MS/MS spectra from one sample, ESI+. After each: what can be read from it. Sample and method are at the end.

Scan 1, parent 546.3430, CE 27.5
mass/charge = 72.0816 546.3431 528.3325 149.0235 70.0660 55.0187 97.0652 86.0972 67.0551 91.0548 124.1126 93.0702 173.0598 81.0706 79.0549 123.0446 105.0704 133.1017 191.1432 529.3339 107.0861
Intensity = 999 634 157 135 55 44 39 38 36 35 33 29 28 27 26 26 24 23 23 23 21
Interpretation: Not annotated.

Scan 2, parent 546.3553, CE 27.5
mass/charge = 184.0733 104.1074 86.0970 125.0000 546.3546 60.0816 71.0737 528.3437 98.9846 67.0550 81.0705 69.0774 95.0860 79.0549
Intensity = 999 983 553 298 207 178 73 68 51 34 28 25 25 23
assignment = [C5H15NO4P+] [C5H14NO+] [C5H12N+] [C2H6O4P+] [precursor] [C3H10N+] - - [H4O4P+] - - - - -
Interpretation: Fragments are those of a lysophosphatidylcholine. Mass fits LPC 20:3, C28H52NO7P, as [M+H]+.

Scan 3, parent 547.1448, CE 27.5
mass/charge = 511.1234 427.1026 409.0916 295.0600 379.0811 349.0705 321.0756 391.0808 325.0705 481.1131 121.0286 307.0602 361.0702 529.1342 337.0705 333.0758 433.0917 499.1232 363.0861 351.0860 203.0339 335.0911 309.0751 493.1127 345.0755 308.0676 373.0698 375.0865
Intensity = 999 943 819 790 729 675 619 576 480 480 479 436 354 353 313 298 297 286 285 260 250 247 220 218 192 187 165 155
assignment = [C26H23O11+ (2 H2O lost)] [C22H19O9+] [C22H17O8+] [C17H11O5+] [C21H15O7+] [C20H13O6+] [C19H13O5+] - [C18H13O6+] [C25H21O10+ (CH6O3 lost)] [C7H5O2+] [C18H11O5+] - [C26H25O12+ (H2O lost)] [C19H13O6+] [C20H13O5+] [C24H17O8+] [C25H23O11+ (CH4O2 lost)] [C21H15O6+] [C20H15O6+] [C11H7O4+] [C20H15O5+] - [C26H21O10+ (3 H2O lost)] - - - -
Interpretation: Ion formula C26H27O13+; adduct and structure open. Class: Flavonoids.

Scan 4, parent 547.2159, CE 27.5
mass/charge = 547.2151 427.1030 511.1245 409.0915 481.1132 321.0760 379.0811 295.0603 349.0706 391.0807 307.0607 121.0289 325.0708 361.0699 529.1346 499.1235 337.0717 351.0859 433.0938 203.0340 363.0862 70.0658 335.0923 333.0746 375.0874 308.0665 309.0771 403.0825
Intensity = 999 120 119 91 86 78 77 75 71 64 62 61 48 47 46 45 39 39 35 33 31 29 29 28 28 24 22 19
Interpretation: Not annotated.

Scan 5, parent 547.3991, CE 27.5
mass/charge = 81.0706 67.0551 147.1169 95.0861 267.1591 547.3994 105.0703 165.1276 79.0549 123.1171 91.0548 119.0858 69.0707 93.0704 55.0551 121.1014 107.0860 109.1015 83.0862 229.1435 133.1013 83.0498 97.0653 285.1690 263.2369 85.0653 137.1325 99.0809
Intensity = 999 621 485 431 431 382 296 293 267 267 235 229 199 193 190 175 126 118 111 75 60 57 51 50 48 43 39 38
assignment = [C6H9+] [C5H7+] [C11H15+] [C7H11+] [C15H23O4+] [precursor] [C8H9+] [C11H17O+] [C6H7+] [C9H15+] [C7H7+] [C9H11+] [C5H9+] [C7H9+] [C4H7+] [C9H13+] [C8H11+] [C8H13+] [C6H11+] [C12H21O4+] [C10H13+] [C5H7O+] [C6H9O+] - [C18H31O+] [C5H9O+] - -
Interpretation: Ion formula C33H55O6+; adduct and structure open.

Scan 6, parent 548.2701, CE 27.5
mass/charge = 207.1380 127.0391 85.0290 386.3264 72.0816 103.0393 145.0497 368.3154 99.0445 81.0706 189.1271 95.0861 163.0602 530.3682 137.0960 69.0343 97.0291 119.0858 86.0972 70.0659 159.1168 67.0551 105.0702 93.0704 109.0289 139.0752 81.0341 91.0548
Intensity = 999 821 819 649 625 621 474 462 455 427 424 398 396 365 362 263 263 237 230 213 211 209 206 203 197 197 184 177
assignment = [C13H19O2+] [C6H7O3+] [C4H5O2+] - - [C4H7O3+] [C6H9O4+] - [C5H7O2+] [C6H9+] [C13H17O+] [C7H11+] [C6H11O5+] - [C9H13O+] [C4H5O+] [C5H5O2+] [C9H11+] - - [C12H15+] [C5H7+] [C8H9+] [C7H9+] [C6H5O2+] [C8H11O2+] [C5H5O+] [C7H7+]
Interpretation: Ion formula C25H42NO12+; adduct and structure open.

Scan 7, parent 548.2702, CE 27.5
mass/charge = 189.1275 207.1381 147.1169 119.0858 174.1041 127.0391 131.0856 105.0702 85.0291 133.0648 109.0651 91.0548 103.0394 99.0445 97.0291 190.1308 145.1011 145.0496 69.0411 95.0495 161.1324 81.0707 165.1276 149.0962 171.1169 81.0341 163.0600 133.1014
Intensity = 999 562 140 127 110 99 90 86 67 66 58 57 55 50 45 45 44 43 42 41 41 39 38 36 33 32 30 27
assignment = [C13H17O+] [C13H19O2+] [C11H15+] [C9H11+] [C12H14O+•] [C6H7O3+] [C10H11+] [C8H9+] [C4H5O2+] [C9H9O+] [C7H9O+] [C7H7+] [C4H7O3+] [C5H7O2+] [C5H5O2+] - [C11H13+] [C6H9O4+] - [C6H7O+] [C12H17+] - - - - - - -
Interpretation: C25H42NO12+; most likely C25H38O12 as [M+NH4]+. No structure assigned.
Candidates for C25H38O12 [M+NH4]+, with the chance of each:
CC1=CC(=O)CC(C)(C)C1(O)C=CC(C)OC1OC(COC(=O)CC(C)(O)CC(=O)O)C(O)C(O)C1O (0.15)
CC(=O)C=C=C1C(C)(C)CC(O)CC1(C)OC1OC(COC(=O)CC(C)(O)CC(=O)O)C(O)C(O)C1O (in silico) (0.06)
none of these (0.79)

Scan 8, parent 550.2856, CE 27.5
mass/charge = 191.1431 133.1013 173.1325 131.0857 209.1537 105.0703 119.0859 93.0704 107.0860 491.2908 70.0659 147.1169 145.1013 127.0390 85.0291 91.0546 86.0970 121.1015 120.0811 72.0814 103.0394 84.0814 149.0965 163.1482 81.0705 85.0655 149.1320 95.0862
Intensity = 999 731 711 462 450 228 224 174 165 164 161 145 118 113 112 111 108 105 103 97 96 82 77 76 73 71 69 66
assignment = [C13H19O+] [C10H13+] [C13H17+] [C10H11+] [C13H21O2+] [C8H9+] [C9H11+] [C7H9+] [C8H11+] - - [C11H15+] [C11H13+] [C6H7O3+] [C4H5O2+] [C7H7+] - [C9H13+] - - [C4H7O3+] - [C10H13O+] [C12H19+] [C6H9+] [C5H9O+] [C11H17+] [C7H11+]
Interpretation: C25H44NO12+; most likely C25H40O12 as [M+NH4]+. No structure assigned.

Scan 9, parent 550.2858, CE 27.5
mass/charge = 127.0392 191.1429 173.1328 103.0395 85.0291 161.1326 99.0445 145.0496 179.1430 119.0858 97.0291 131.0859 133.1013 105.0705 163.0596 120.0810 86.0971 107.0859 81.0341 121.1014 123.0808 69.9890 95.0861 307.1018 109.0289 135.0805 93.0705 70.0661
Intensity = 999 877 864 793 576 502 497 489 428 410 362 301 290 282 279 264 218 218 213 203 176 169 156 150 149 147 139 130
assignment = [C6H7O3+] [C13H19O+] [C13H17+] [C4H7O3+] [C4H5O2+] [C12H17+] [C5H7O2+] [C6H9O4+] [C12H19O+] [C9H11+] [C5H5O2+] [C10H11+] [C10H13+] [C8H9+] [C6H11O5+] - - [C8H11+] [C5H5O+] [C9H13+] [C8H11O+] - [C7H11+] - [C6H5O2+] [C9H11O+] [C7H9+] -
Interpretation: Ion formula C25H44NO12+; adduct and structure open.

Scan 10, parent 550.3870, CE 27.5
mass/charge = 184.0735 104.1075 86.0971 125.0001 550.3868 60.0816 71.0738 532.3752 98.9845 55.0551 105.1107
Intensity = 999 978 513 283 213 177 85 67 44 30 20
assignment = [C5H15NO4P+] [C5H14NO+] [C5H12N+] [C2H6O4P+] [precursor] [C3H10N+] - - [H4O4P+] - -
Interpretation: Lipid: LPC 20:1 (C28H56NO7P, [M+H]+).

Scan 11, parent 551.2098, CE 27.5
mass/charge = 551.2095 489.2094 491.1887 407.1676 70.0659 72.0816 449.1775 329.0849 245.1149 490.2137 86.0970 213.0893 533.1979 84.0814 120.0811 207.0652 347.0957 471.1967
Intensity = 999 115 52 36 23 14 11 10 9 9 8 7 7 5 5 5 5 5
assignment = [precursor] [C21H24F3N10O+ (CH2O3 lost)] [C20H22F3N10O2+ (C2H4O2 lost)] [C16H18F3N10+] [C4H8N+] [C4H10N+] - - - - [C5H12N+] - [C22H24F3N10O3+ (H2O lost)] [C5H10N+] [C8H10N+] - - -
Interpretation: C22H26F3N10O4+ fits the precursor and fragments; [M+H]+ of C22H25F3N10O4. Structure not assigned.

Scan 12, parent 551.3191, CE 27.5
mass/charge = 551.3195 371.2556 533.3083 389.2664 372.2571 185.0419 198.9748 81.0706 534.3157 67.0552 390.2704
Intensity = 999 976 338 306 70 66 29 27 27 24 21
assignment = [precursor] [C22H36NaO3+] [C28H46NaO8+ (H2O lost)] [C22H38NaO4+] - [C6H10NaO5+] - - - - -
Interpretation: C28H48NaO9+; most likely C28H48O9 as [M+Na]+. No structure assigned.
